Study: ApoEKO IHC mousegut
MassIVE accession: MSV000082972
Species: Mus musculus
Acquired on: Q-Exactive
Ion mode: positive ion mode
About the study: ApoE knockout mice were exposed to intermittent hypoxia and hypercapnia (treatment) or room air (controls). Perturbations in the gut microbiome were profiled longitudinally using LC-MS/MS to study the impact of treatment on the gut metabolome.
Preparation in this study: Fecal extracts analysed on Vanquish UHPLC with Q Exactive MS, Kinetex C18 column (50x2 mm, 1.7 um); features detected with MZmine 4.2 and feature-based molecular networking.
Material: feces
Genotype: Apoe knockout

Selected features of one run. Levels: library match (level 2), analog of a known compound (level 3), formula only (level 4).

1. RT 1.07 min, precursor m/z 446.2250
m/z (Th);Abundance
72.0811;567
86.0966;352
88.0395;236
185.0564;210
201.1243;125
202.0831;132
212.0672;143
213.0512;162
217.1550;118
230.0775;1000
Ion C18H32N5O8+, likely [M+H]+ of C18H31N5O8; structure open. Class: Polypeptides. Estimated probability 0.97.
Peak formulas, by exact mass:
- 230.0775 C8H12N3O5+
- 217.1550 C10H21N2O3+
- 213.0512 C8H9N2O5+
- 212.0672 C8H10N3O4+
- 202.0831 C7H12N3O4+
- 201.1243 C9H17N2O3+
- 185.0564 C7H9N2O4+
- 88.0395 C3H6NO2+
- 86.0966 C5H12N+
- 72.0811 C4H10N+

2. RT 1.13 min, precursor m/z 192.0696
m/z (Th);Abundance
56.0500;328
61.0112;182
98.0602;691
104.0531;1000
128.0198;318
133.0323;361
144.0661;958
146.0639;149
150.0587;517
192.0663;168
Level 3: C7H13NO3S | [M+H]+ | N-acetyl-dl-methionine or isomer | CSCCC(NC(C)=O)C(=O)O The spectrum does not separate it from CCCC(=O)NC(CS)C(=O)O.
Peak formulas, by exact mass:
- 150.0587 C5H12NO2S+ (C2H2O lost)
- 146.0639 C6H12NOS+ (CH2O2 lost)
- 144.0661 C6H10NO3+ (CH4S lost)
- 133.0323 C5H9O2S+ (C2H5NO lost)
- 104.0531 C4H10NS+ (C3H4O3 lost)
- 98.0602 C5H8NO+ (C2H6O2S lost)
- 61.0112 C2H5S+ (C5H9NO3 lost)
- 56.0500 C3H6N+ (C4H8O3S lost)

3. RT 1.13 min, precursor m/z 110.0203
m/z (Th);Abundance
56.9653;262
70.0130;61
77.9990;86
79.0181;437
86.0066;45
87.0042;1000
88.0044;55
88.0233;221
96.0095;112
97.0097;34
No annotation.

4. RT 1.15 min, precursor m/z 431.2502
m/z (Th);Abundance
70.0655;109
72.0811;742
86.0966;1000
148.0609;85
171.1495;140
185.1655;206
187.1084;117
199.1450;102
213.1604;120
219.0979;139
Ion C19H35N4O7+, likely [M+H]+ of C19H34N4O7; structure open. Class: Polypeptides. Estimated probability 0.97.
Peak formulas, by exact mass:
- 219.0979 C8H15N2O5+
- 213.1604 C11H21N2O2+
- 199.1450 C10H19N2O2+
- 187.1084 C8H15N2O3+
- 185.1655 C10H21N2O+
- 171.1495 C9H19N2O+
- 148.0609 C5H10NO4+
- 86.0966 C5H12N+
- 72.0811 C4H10N+
- 70.0655 C4H8N+

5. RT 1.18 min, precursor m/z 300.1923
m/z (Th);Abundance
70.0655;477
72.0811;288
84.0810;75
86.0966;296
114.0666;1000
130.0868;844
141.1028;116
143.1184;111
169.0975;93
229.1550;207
Ion C14H26N3O4+, likely [M+H]+ of C14H25N3O4; structure open. Estimated probability 0.98.
Peak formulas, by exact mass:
- 229.1550 C11H21N2O3+ (C3H5NO lost)
- 169.0975 C8H13N2O2+ (C6H13NO2 lost)
- 143.1184 C7H15N2O+ (C7H11NO3 lost)
- 141.1028 C7H13N2O+ (C7H13NO3 lost)
- 130.0868 C6H12NO2+ (C8H14N2O2 lost)
- 114.0666 C4H8N3O+ (C10H18O3 lost)
- 86.0966 C5H12N+
- 84.0810 C5H10N+
- 72.0811 C4H10N+
- 70.0655 C4H8N+
Structure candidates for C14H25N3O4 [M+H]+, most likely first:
- Ala-Ile-Pro, CCC(C)C(NC(=O)C(C)N)C(=O)N1CCCC1C(=O)O 0.14
- other 0.86

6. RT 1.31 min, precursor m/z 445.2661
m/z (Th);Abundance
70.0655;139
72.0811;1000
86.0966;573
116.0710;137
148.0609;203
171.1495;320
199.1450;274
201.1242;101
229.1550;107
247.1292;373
Ion C20H37N4O7+, likely [M+H]+ of C20H36N4O7; structure open. Estimated probability 0.96.
Peak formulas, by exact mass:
- 247.1292 C10H19N2O5+ (C10H18N2O2 lost)
- 229.1550 C11H21N2O3+
- 201.1242 C9H17N2O3+
- 199.1450 C10H19N2O2+
- 171.1495 C9H19N2O+
- 148.0609 C5H10NO4+
- 116.0710 C5H10NO2+
- 86.0966 C5H12N+
- 72.0811 C4H10N+
- 70.0655 C4H8N+

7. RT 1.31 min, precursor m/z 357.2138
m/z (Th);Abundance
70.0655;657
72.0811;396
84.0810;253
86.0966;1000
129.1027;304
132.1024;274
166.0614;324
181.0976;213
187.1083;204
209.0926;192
Ion C16H29N4O5+, likely [M+H]+ of C16H28N4O5; structure open. Estimated probability 0.95.
Peak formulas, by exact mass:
- 209.0926 C10H13N2O3+ (C6H16N2O2 lost)
- 187.1083 C8H15N2O3+ (C8H14N2O2 lost)
- 181.0976 C9H13N2O2+ (C7H16N2O3 lost)
- 166.0614 C7H8N3O2+ (C9H21NO3 lost)
- 132.1024 C6H14NO2+
- 129.1027 C6H13N2O+
- 86.0966 C5H12N+
- 84.0810 C5H10N+
- 72.0811 C4H10N+
- 70.0655 C4H8N+

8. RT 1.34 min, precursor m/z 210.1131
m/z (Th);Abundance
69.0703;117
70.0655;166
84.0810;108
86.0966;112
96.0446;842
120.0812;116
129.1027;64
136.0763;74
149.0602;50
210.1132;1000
Tentative composition C11H16NO3+. Estimated probability 0.78.
Peak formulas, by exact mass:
- 210.1132 precursor
- 149.0602 C9H9O2+ (C2H7NO lost)
- 136.0763 C8H10NO+ (C3H6O2 lost)
- 120.0812 C8H10N+ (C3H6O3 lost)
- 96.0446 C5H6NO+ (C6H10O2 lost)
- 86.0966 C5H12N+ (C6H4O3 lost)
- 84.0810 C5H10N+ (C6H6O3 lost)
- 70.0655 C4H8N+ (C7H8O3 lost)
- 69.0703 C5H9+ (C6H7NO3 lost)

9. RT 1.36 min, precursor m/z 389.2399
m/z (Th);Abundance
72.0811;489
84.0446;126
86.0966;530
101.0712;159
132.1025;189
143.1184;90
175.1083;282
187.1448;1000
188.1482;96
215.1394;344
Ion C17H33N4O6+, likely [M+H]+ of C17H32N4O6; structure open. Estimated probability 0.94.
Peak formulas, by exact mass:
- 215.1394 C10H19N2O3+ (C7H14N2O3 lost)
- 187.1448 C9H19N2O2+
- 175.1083 C7H15N2O3+
- 143.1184 C7H15N2O+
- 132.1025 C6H14NO2+
- 101.0712 C4H9N2O+
- 86.0966 C5H12N+
- 84.0446 C4H6NO+
- 72.0811 C4H10N+

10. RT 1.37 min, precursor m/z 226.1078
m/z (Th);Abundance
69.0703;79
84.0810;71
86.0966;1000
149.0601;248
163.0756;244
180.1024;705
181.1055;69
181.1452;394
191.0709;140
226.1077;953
The ion is C11H16NO4+. Estimated probability 1.00.
Peak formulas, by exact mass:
- 226.1077 precursor
- 191.0709 C11H11O3+ (H2O + NH3 lost)
- 180.1024 C10H14NO2+ (CH2O2 lost)
- 163.0756 C10H11O2+ (CH5NO2 lost)
- 149.0601 C9H9O2+ (C2H7NO2 lost)
- 86.0966 C5H12N+ (C6H4O4 lost)
- 84.0810 C5H10N+ (C6H6O4 lost)
- 69.0703 C5H9+ (C6H7NO4 lost)

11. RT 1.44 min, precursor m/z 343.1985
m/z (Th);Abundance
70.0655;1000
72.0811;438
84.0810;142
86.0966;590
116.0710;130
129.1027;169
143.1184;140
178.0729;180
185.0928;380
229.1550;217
Ion C15H27N4O5+, likely [M+H]+ of C15H26N4O5; structure open. Estimated probability 0.95.
Peak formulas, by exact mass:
- 229.1550 C11H21N2O3+ (C4H6N2O2 lost)
- 185.0928 C8H13N2O3+ (C7H14N2O2 lost)
- 143.1184 C7H15N2O+
- 129.1027 C6H13N2O+
- 116.0710 C5H10NO2+
- 86.0966 C5H12N+
- 84.0810 C5H10N+
- 72.0811 C4H10N+
- 70.0655 C4H8N+

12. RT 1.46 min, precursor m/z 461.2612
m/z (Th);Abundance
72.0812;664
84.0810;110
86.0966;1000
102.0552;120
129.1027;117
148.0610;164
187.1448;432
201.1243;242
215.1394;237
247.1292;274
Ion C20H37N4O8+, likely [M+H]+ of C20H36N4O8; structure open. Estimated probability 0.95.
Peak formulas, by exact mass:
- 247.1292 C10H19N2O5+
- 215.1394 C10H19N2O3+
- 201.1243 C9H17N2O3+
- 187.1448 C9H19N2O2+
- 148.0610 C5H10NO4+
- 129.1027 C6H13N2O+
- 102.0552 C4H8NO2+
- 86.0966 C5H12N+
- 84.0810 C5H10N+
- 72.0812 C4H10N+

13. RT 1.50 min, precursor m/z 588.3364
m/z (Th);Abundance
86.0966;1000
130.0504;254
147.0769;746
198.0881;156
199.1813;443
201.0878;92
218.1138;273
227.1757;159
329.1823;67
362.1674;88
Ion C25H46N7O9+, likely [M+H]+ of C25H45N7O9; structure open. Class: Polypeptides. Estimated probability 0.92.
Peak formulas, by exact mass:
- 362.1674 C13H24N5O7+
- 227.1757 C12H23N2O2+
- 218.1138 C8H16N3O4+
- 201.0878 C8H13N2O4+
- 199.1813 C11H23N2O+
- 198.0881 C8H12N3O3+
- 147.0769 C5H11N2O3+
- 130.0504 C5H8NO3+
- 86.0966 C5H12N+

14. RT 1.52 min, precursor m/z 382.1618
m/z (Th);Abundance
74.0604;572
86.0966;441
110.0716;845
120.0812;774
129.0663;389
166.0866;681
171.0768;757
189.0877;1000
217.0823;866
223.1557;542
Ion C17H24N3O7+, likely [M+H]+ of C17H23N3O7; structure open. Estimated probability 0.95.
Peak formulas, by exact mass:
- 217.0823 C8H13N2O5+ (C9H11NO2 lost)
- 189.0877 C7H13N2O4+ (C10H11NO3 lost)
- 171.0768 C7H11N2O3+
- 166.0866 C9H12NO2+
- 129.0663 C5H9N2O2+
- 120.0812 C8H10N+
- 110.0716 C5H8N3+
- 86.0966 C5H12N+
- 74.0604 C3H8NO+
Structure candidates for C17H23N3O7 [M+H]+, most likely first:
- Asp-Thr-Phe, CC(O)C(NC(=O)C(N)CC(=O)O)C(=O)NC(Cc1ccccc1)C(=O)O 0.09
- Ser-Glu-Phe, NC(CO)C(=O)NC(CCC(=O)O)C(=O)NC(Cc1ccccc1)C(=O)O 0.07
- Glu-Ser-Phe, NC(CCC(=O)O)C(=O)NC(CO)C(=O)NC(Cc1ccccc1)C(=O)O 0.04
- other 0.80

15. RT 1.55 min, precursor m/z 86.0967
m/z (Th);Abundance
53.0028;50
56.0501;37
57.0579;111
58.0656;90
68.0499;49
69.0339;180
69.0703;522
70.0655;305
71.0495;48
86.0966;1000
The ion is C5H12N+. Possibly formed in the source. Estimated probability 1.00.
Peak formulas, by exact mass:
- 86.0966 precursor
- 70.0655 C4H8N+ (CH4 lost)
- 69.0703 C5H9+ (NH3 lost)
- 58.0656 C3H8N+ (C2H4 lost)
- 56.0501 C3H6N+ (C2H6 lost)

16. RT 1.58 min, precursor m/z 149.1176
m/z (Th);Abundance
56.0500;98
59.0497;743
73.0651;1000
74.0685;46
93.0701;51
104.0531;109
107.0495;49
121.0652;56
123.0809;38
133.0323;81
Ion C7H17O3+, likely [M+H]+ of C7H16O3; structure open. Estimated probability 0.94.
Peak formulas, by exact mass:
- 73.0651 C4H9O+ (C3H8O2 lost)
- 59.0497 C3H7O+ (C4H10O2 lost)

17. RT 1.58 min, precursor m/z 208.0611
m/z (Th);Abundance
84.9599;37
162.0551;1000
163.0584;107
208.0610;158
Ion C10H10NO4+, likely [M+H]+ of C10H9NO4; structure open. Estimated probability 0.92.
Peak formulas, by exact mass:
- 208.0610 precursor
- 162.0551 C9H8NO2+ (CH2O2 lost)

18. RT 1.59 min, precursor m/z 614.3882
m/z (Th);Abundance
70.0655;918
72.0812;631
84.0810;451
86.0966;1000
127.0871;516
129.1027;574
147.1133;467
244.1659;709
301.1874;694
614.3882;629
Ion C28H52N7O8+, likely [M+H]+ of C28H51N7O8; structure open. Estimated probability 0.97.
Peak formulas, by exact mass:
- 614.3882 precursor
- 301.1874 C13H25N4O4+
- 244.1659 C11H22N3O3+
- 147.1133 C6H15N2O2+
- 129.1027 C6H13N2O+
- 127.0871 C6H11N2O+
- 86.0966 C5H12N+
- 84.0810 C5H10N+
- 72.0812 C4H10N+
- 70.0655 C4H8N+
Structure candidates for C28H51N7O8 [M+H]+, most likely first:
- CC(C)CC(NC(=O)C(NC(=O)C(N)C(C)C)C(C)O)C(=O)NCC(=O)N1CCCC1C(=O)NC(CCCCN)C(=O)O (in silico) 0.14
- other 0.86

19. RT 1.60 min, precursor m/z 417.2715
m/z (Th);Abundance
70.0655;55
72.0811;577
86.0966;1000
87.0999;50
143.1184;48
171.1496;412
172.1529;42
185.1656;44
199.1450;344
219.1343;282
Ion C19H37N4O6+, likely [M+H]+ of C19H36N4O6; structure open. Class: Polypeptides. Estimated probability 0.99.
Peak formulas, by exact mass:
- 219.1343 C9H19N2O4+ (C10H18N2O2 lost)
- 199.1450 C10H19N2O2+
- 185.1656 C10H21N2O+
- 171.1496 C9H19N2O+
- 143.1184 C7H15N2O+
- 86.0966 C5H12N+
- 72.0811 C4H10N+
- 70.0655 C4H8N+
Structure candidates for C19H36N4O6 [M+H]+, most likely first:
- CCC(C)C(NC(=O)C(NC(=O)C(N)C(C)C)C(C)C)C(=O)NC(CO)C(=O)O (in silico) 0.08
- CC(C)CC(NC(=O)C(NC(=O)C(N)C(C)C)C(C)C)C(=O)NC(CO)C(=O)O (in silico) 0.03
- other 0.89

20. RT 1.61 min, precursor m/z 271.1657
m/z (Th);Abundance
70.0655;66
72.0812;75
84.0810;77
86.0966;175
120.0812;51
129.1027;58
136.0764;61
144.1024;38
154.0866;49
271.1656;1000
Tentative composition C13H23N2O4+. Estimated probability 0.50.
Peak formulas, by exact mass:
- 271.1656 precursor
- 154.0866 C8H12NO2+ (C5H11NO2 lost)
- 144.1024 C7H14NO2+ (C6H9NO2 lost)
- 136.0764 C8H10NO+ (C5H13NO3 lost)
- 129.1027 C6H13N2O+ (C7H10O3 lost)
- 120.0812 C8H10N+ (C5H13NO4 lost)
- 86.0966 C5H12N+ (C8H11NO4 lost)
- 84.0810 C5H10N+ (C8H13NO4 lost)
- 72.0812 C4H10N+ (C9H13NO4 lost)
- 70.0655 C4H8N+

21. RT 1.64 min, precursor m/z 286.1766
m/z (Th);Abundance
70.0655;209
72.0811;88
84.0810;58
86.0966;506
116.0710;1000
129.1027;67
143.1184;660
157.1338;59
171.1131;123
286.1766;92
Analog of Leucylproline (CC(C)CC(N)C(=O)N1CCCC1C(=O)O); mass difference +57.0215, +C2H3NO. (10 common, 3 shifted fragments) Ion C13H24N3O4+, neutral C13H23N3O4. The scaffold is a hypothesis.
Peak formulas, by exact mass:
- 286.1766 precursor
- 143.1184 C7H15N2O+ (C6H9NO3 lost)
- 129.1027 C6H13N2O+ (C7H11NO3 lost)
- 116.0710 C5H10NO2+ (C8H14N2O2 lost)
- 86.0966 C5H12N+
- 84.0810 C5H10N+
- 72.0811 C4H10N+
- 70.0655 C4H8N+

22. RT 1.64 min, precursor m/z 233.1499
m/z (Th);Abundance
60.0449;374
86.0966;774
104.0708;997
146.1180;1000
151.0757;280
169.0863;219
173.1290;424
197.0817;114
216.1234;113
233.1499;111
Ion C10H21N2O4+, likely [M+H]+ of C10H20N2O4; structure open. Class: Carboxylic acids and derivatives. Estimated probability 0.97.
Peak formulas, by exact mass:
- 233.1499 precursor
- 216.1234 C10H18NO4+ (NH3 lost)
- 173.1290 C8H17N2O2+ (C2H4O2 lost)
- 169.0863 C9H13O3+ (CH8N2O lost)
- 151.0757 C9H11O2+ (CH10N2O2 lost)
- 146.1180 C7H16NO2+ (C3H5NO2 lost)
- 104.0708 C4H10NO2+ (C6H11NO2 lost)
- 86.0966 C5H12N+ (C5H9NO4 lost)
- 60.0449 C2H6NO+ (C8H15NO3 lost)
Structure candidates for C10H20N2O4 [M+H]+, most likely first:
- COC(=O)C(CC(C)C)NC(=O)C(N)CO (in silico) 0.10
- CCC(C)C(NC(=O)C(N)CO)C(=O)OC (in silico) 0.04
- other 0.86

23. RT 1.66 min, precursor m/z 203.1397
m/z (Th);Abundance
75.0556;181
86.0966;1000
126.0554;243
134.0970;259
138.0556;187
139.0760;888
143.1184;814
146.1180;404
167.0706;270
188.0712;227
Ion C9H19N2O3+, likely [M+H]+ of C9H18N2O3; structure open. Class: Carboxylic acids and derivatives. Estimated probability 0.94.
Peak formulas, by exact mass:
- 146.1180 C7H16NO2+ (C2H3NO lost)
- 143.1184 C7H15N2O+ (C2H4O2 lost)
- 139.0760 C8H11O2+ (CH8N2O lost)
- 126.0554 C6H8NO2+ (C3H11NO lost)
- 86.0966 C5H12N+ (C4H7NO3 lost)
- 75.0556 C2H7N2O+ (C7H12O2 lost)
Structure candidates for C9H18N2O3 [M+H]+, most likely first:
- methyl (2S,3S)-2-[(2-aminoacetyl)amino]-3-methylpentanoate, CCC(C)C(NC(=O)CN)C(=O)OC 0.11
- methyl (2S)-2-[(2-aminoacetyl)amino]-4-methylpentanoate, COC(=O)C(CC(C)C)NC(=O)CN 0.04
- other 0.85

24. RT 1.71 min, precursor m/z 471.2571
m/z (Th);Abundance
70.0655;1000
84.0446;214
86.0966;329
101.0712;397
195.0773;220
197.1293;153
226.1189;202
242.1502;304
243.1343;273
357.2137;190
Ion C20H35N6O7+, likely [M+H]+ of C20H34N6O7; structure open. Estimated probability 0.99.
Peak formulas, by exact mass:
- 357.2137 C16H29N4O5+ (C4H6N2O2 lost)
- 243.1343 C11H19N2O4+
- 242.1502 C11H20N3O3+
- 226.1189 C10H16N3O3+
- 197.1293 C10H17N2O2+
- 195.0773 C9H11N2O3+
- 101.0712 C4H9N2O+
- 86.0966 C5H12N+
- 84.0446 C4H6NO+
- 70.0655 C4H8N+
Structure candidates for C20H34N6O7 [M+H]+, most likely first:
- CC(C)CC(NC(=O)C(CCC(N)=O)NC(=O)C1CCCN1C(=O)C(N)CC(N)=O)C(=O)O (in silico) 0.09
- CCC(C)C(NC(=O)C(CCC(N)=O)NC(=O)C1CCCN1C(=O)C(N)CC(N)=O)C(=O)O (in silico) 0.04
- other 0.87

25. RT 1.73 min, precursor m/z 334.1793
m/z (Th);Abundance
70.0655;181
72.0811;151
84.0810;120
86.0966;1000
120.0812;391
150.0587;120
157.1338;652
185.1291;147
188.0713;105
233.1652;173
Ion C14H28N3O4S+, likely [M+H]+ of C14H27N3O4S; structure open. Estimated probability 0.98.
Peak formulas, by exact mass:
- 233.1652 C14H21N2O+ (H7NO3S lost)
- 185.1291 C9H17N2O2+ (C5H11NO2S lost)
- 157.1338 C8H17N2O+ (C6H11NO3S lost)
- 150.0587 C5H12NO2S+ (C9H16N2O2 lost)
- 120.0812 C8H10N+
- 86.0966 C5H12N+
- 84.0810 C5H10N+
- 72.0811 C4H10N+
- 70.0655 C4H8N+
Structure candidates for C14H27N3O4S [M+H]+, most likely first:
- Ala-Ile-Met, CCC(C)C(NC(=O)C(C)N)C(=O)NC(CCSC)C(=O)O 0.30
- Ala-Leu-Met, CSCCC(NC(=O)C(CC(C)C)NC(=O)C(C)N)C(=O)O 0.08
- other 0.62

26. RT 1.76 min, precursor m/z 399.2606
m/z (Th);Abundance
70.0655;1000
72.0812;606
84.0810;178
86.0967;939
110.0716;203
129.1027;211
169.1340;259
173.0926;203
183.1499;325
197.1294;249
Ion C19H35N4O5+, likely [M+H]+ of C19H34N4O5; structure open. Estimated probability 0.95.
Peak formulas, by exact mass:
- 197.1294 C10H17N2O2+
- 183.1499 C10H19N2O+
- 173.0926 C7H13N2O3+
- 169.1340 C9H17N2O+
- 129.1027 C6H13N2O+
- 110.0716 C5H8N3+
- 86.0967 C5H12N+
- 84.0810 C5H10N+
- 72.0812 C4H10N+
- 70.0655 C4H8N+

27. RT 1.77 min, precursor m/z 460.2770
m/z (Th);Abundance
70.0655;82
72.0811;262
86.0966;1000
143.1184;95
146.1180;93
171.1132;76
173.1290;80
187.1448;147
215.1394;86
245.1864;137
The ion is C20H38N5O7+. Estimated probability 0.92.
Peak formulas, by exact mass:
- 245.1864 C12H25N2O3+
- 215.1394 C10H19N2O3+
- 187.1448 C9H19N2O2+
- 173.1290 C8H17N2O2+
- 171.1132 C8H15N2O2+
- 146.1180 C7H16NO2+
- 143.1184 C7H15N2O+
- 86.0966 C5H12N+
- 72.0811 C4H10N+
- 70.0655 C4H8N+

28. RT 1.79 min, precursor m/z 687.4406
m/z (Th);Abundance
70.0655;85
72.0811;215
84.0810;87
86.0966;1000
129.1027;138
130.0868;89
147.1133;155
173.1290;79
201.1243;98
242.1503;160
Ion C31H59N8O9+, likely [M+H]+ of C31H58N8O9; structure open. Class: Carboxylic acids and derivatives. Estimated probability 0.91.
Peak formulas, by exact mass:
- 242.1503 C11H20N3O3+
- 201.1243 C9H17N2O3+
- 173.1290 C8H17N2O2+
- 147.1133 C6H15N2O2+
- 130.0868 C6H12NO2+
- 129.1027 C6H13N2O+
- 86.0966 C5H12N+
- 84.0810 C5H10N+
- 72.0811 C4H10N+
- 70.0655 C4H8N+
Structure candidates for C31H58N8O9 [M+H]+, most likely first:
- CCC(C)C(N)C(=O)NC(CCC(N)=O)C(=O)NC(C(=O)NC(C(=O)NC(C(=O)NC(CCCCN)C(=O)O)C(C)C)C(C)O)C(C)C (in silico) 0.10
- other 0.90

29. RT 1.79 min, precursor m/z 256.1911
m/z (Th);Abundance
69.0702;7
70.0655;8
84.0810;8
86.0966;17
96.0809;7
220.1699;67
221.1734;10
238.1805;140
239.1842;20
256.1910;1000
Ion C14H26NO3+, likely [M+H]+ of C14H25NO3; structure open. Estimated probability 0.89.
Peak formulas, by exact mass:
- 256.1910 precursor
- 238.1805 C14H24NO2+ (H2O lost)
- 220.1699 C14H22NO+ (2 H2O lost)
- 96.0809 C6H10N+ (C8H16O3 lost)
- 86.0966 C5H12N+ (C9H14O3 lost)
- 84.0810 C5H10N+ (C9H16O3 lost)
- 70.0655 C4H8N+ (C10H18O3 lost)
- 69.0702 C5H9+ (C9H17NO3 lost)

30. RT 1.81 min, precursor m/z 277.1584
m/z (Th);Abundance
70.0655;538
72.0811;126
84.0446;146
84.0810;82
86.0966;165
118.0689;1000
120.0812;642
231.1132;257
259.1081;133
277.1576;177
Ion C12H25N2O3S+, likely [M+H]+ of C12H24N2O3S; structure open. Class: Carboxylic acids and derivatives. Estimated probability 0.96.
Peak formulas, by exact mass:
- 277.1576 precursor
- 120.0812 C8H10N+ (C4H15NO3S lost)
- 118.0689 C5H12NS+ (C7H13NO3 lost)
- 86.0966 C5H12N+ (C7H13NO3S lost)
- 84.0810 C5H10N+ (C7H15NO3S lost)
- 84.0446 C4H6NO+ (C8H19NO2S lost)
- 72.0811 C4H10N+
- 70.0655 C4H8N+
Structure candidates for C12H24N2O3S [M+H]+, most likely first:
- CCC(C)C(NC(=O)C(CCSC)NC)C(=O)O (in silico) 0.15
- CNC(CCSC)C(=O)NC(CC(C)C)C(=O)O (in silico) 0.04
- other 0.81
